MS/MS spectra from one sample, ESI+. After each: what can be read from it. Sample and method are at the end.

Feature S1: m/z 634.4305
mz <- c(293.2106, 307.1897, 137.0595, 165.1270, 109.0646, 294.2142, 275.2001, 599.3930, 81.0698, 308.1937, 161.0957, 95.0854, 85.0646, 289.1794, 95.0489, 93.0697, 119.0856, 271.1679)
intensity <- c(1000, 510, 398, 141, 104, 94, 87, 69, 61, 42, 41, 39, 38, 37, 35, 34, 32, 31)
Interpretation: Likely formula C36H56O8 ([M+NH4]+, ion C36H60NO8+). Retention time: 378 s.
Peaks:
- 599.3930 C36H55O7+ (loss of H2O + NH3)
- 307.1897 C18H27O4+
- 293.2106 C18H29O3+
- 275.2001 C18H27O2+
- 165.1270 C11H17O+
- 161.0957 C11H13O+
- 137.0595 C8H9O2+
- 109.0646 C7H9O+
- 81.0698 C6H9+

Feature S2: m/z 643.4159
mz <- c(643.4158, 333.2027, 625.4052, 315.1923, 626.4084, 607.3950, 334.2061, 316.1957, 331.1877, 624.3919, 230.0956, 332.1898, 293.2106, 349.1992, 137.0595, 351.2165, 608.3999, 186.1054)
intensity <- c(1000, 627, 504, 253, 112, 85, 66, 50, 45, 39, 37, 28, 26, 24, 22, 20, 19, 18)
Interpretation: Ion formula C36H60NaO8+; adduct and structure open. Retention time: 386 s.
Peaks:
- 643.4158 C36H60NaO8+ (precursor)
- 625.4052 C36H58NaO7+ (loss of H2O)
- 333.2027 C18H30NaO4+
- 331.1877 C18H28NaO4+
- 315.1923 C18H28NaO3+
- 293.2106 C18H29O3+

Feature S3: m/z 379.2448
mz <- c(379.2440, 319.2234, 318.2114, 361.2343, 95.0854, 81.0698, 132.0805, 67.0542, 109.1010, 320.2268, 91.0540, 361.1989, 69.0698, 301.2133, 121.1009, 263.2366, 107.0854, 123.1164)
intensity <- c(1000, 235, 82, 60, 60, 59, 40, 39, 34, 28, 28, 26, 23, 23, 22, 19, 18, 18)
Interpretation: Likely formula C20H36O5 ([M+Na]+, ion C20H36NaO5+). Retention time: 386 s.
Peaks:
- 379.2440 C20H36NaO5+ (precursor)
- 361.2343 C20H34NaO4+ (loss of H2O)
- 319.2234 C18H32NaO3+ (loss of C2H4O2)
- 301.2133 C18H30NaO2+ (loss of C2H6O3)
- 263.2366 C18H31O+
- 123.1164 C9H15+
- 109.1010 C8H13+
- 107.0854 C8H11+
- 95.0854 C7H11+
- 91.0540 C7H7+
- 81.0698 C6H9+
- 69.0698 C5H9+
- 67.0542 C5H7+

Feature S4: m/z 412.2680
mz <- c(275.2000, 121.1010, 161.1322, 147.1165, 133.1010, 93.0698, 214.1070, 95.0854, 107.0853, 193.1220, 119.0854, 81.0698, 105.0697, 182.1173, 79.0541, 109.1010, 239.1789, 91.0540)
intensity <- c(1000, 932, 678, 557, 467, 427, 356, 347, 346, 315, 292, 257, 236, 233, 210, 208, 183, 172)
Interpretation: Ion formula C22H38NO6+; adduct and structure open. Retention time: 376 s.
Peaks:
- 275.2000 C18H27O2+
- 214.1070 C10H16NO4+
- 193.1220 C12H17O2+
- 182.1173 C10H16NO2+
- 161.1322 C12H17+
- 147.1165 C11H15+
- 133.1010 C10H13+
- 119.0854 C9H11+
- 109.1010 C8H13+
- 107.0853 C8H11+
- 105.0697 C8H9+
- 95.0854 C7H11+
- 93.0698 C7H9+
- 91.0540 C7H7+
- 81.0698 C6H9+
- 79.0541 C6H7+

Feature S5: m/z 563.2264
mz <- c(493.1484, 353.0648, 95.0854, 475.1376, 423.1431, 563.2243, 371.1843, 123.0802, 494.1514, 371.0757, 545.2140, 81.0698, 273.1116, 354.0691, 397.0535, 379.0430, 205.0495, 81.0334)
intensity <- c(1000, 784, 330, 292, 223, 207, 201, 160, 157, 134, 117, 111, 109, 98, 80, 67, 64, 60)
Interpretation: Ion formula probably C32H35O9+. Retention time: 386 s.
Peaks:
- 563.2243 C32H35O9+ (precursor)
- 493.1484 C27H25O9+ (loss of C5H10)
- 475.1376 C27H23O8+ (loss of C5H12O)
- 423.1431 C24H23O7+
- 397.0535 C20H13O9+
- 379.0430 C20H11O8+
- 371.1843 C22H27O5+
- 371.0757 C19H15O8+
- 353.0648 C19H13O7+
- 273.1116 C16H17O4+
- 205.0495 C11H9O4+
- 123.0802 C8H11O+
- 95.0854 C7H11+
- 81.0698 C6H9+
- 81.0334 C5H5O+

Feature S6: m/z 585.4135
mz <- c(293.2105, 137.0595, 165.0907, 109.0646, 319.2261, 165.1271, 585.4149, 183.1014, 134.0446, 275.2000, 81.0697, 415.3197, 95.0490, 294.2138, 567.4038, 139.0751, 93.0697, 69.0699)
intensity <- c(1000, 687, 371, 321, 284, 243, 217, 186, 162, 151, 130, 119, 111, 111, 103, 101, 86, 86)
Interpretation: Ion formula C36H57O6+; adduct and structure open. Retention time: 380 s.
Peaks:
- 585.4149 C36H57O6+ (precursor)
- 567.4038 C36H55O5+ (loss of H2O)
- 415.3197 C27H43O3+
- 319.2261 C20H31O3+
- 293.2105 C18H29O3+
- 275.2000 C18H27O2+
- 183.1014 C10H15O3+
- 165.1271 C11H17O+
- 165.0907 C10H13O2+
- 139.0751 C8H11O2+
- 137.0595 C8H9O2+
- 109.0646 C7H9O+
- 95.0490 C6H7O+
- 93.0697 C7H9+
- 81.0697 C6H9+
- 69.0699 C5H9+

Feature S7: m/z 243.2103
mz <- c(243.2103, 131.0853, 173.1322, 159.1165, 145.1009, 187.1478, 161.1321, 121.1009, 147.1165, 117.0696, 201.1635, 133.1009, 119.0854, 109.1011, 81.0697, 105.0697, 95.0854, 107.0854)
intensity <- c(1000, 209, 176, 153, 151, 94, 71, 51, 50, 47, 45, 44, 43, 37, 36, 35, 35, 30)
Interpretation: Ion formula C18H27+; adduct and structure open. Retention time: 392 s.
Peaks:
- 243.2103 C18H27+ (precursor)
- 201.1635 C15H21+ (loss of C3H6)
- 187.1478 C14H19+ (loss of C4H8)
- 173.1322 C13H17+ (loss of C5H10)
- 161.1321 C12H17+ (loss of C6H10)
- 159.1165 C12H15+ (loss of C6H12)
- 147.1165 C11H15+ (loss of C7H12)
- 145.1009 C11H13+ (loss of C7H14)
- 133.1009 C10H13+
- 131.0853 C10H11+
- 119.0854 C9H11+
- 117.0696 C9H9+
- 109.1011 C8H13+
- 107.0854 C8H11+
- 105.0697 C8H9+
- 95.0854 C7H11+
- 81.0697 C6H9+

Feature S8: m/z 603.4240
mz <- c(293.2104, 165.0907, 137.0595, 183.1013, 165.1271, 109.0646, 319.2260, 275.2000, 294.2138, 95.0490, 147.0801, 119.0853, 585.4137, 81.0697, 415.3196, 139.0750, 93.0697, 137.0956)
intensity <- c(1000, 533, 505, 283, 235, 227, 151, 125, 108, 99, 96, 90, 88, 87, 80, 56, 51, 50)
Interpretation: Ion formula probably C36H59O7+. Retention time: 385 s.
Peaks:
- 585.4137 C36H57O6+ (loss of H2O)
- 415.3196 C27H43O3+
- 319.2260 C20H31O3+
- 293.2104 C18H29O3+
- 275.2000 C18H27O2+
- 183.1013 C10H15O3+
- 165.1271 C11H17O+
- 165.0907 C10H13O2+
- 147.0801 C10H11O+
- 139.0750 C8H11O2+
- 137.0956 C9H13O+
- 137.0595 C8H9O2+
- 119.0853 C9H11+
- 109.0646 C7H9O+
- 95.0490 C6H7O+
- 93.0697 C7H9+
- 81.0697 C6H9+

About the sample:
Source: Alternaria
MS platform: Q Exactive
Extract: ethyl acetate
Method: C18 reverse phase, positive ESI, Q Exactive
Time: 3 weeks
Material: fungal culture extract
Data set: Chemical and Genetic Fungal Diversity
Keywords: LCMS, ALTERNARIA
